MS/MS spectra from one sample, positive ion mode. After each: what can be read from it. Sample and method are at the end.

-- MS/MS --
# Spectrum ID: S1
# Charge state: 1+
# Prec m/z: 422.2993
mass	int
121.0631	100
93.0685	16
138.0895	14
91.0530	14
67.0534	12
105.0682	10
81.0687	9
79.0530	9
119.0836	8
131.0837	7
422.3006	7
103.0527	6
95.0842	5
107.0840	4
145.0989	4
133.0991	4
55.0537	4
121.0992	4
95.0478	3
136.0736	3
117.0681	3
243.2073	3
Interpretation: Unknown. RT = 7.9 min

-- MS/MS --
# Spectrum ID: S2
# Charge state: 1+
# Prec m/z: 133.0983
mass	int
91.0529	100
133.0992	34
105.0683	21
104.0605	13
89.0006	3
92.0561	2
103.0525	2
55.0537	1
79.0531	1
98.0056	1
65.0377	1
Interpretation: No confident match or formula. RT = 8.1 min

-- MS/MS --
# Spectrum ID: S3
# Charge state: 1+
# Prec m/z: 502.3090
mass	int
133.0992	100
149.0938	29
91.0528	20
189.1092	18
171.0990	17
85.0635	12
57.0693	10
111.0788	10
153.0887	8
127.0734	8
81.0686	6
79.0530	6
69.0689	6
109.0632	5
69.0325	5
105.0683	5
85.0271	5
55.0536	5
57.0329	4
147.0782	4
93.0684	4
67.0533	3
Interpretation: No annotation. RT = 8.1 min

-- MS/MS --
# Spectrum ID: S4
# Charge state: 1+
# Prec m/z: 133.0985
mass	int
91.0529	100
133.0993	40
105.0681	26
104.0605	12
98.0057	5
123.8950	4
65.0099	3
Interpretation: Unknown. RT = 8.2 min

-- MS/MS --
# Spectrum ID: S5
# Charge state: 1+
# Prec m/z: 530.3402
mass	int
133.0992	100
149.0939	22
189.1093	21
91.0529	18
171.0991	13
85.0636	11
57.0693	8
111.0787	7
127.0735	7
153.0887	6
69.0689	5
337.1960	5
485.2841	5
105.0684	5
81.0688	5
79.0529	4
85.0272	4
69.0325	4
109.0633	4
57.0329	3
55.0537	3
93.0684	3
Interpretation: No annotation. RT = 8.3 min

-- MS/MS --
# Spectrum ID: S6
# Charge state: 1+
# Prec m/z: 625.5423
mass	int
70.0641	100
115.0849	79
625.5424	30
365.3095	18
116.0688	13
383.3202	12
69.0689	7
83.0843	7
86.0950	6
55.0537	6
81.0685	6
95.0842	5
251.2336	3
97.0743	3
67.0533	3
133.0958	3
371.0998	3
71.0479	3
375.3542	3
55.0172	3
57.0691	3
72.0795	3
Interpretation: No annotation. RT = 8.4 min

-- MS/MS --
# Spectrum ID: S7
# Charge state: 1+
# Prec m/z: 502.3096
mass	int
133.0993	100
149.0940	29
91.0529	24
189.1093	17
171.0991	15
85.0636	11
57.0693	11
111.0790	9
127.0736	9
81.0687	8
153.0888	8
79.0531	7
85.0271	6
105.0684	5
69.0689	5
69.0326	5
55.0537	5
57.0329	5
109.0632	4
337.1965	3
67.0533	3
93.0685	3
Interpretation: Unknown. RT = 8.5 min

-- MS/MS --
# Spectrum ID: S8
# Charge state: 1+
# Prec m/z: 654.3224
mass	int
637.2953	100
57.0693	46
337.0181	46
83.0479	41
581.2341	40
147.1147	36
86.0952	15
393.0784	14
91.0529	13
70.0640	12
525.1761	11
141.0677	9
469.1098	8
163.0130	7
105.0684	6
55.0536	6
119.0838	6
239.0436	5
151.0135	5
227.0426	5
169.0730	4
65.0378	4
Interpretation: C29H49N3NaO12+ fits the precursor and fragments; [M+Na]+ of C29H49N3O12. Structure not assigned. RT = 8.5 min.
Peak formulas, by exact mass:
637.2953 C29H46N2NaO12+
581.2341 C25H38N2NaO12+
227.0426 C10H8N2NaO3+
169.0730 C9H10N2Na+
65.0378 C5H5+
57.0693 C4H9+
55.0536 C4H7+

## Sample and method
Species: Mus musculus
Acquired on: Q Exactive
Study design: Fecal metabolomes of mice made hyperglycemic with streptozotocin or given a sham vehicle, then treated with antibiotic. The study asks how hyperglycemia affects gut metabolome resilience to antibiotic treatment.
Sample: material: feces; strain: C57BL/6J; method: Q Exactive
Dataset: Hyperglycemic Gut Antibiotic Resilience
MassIVE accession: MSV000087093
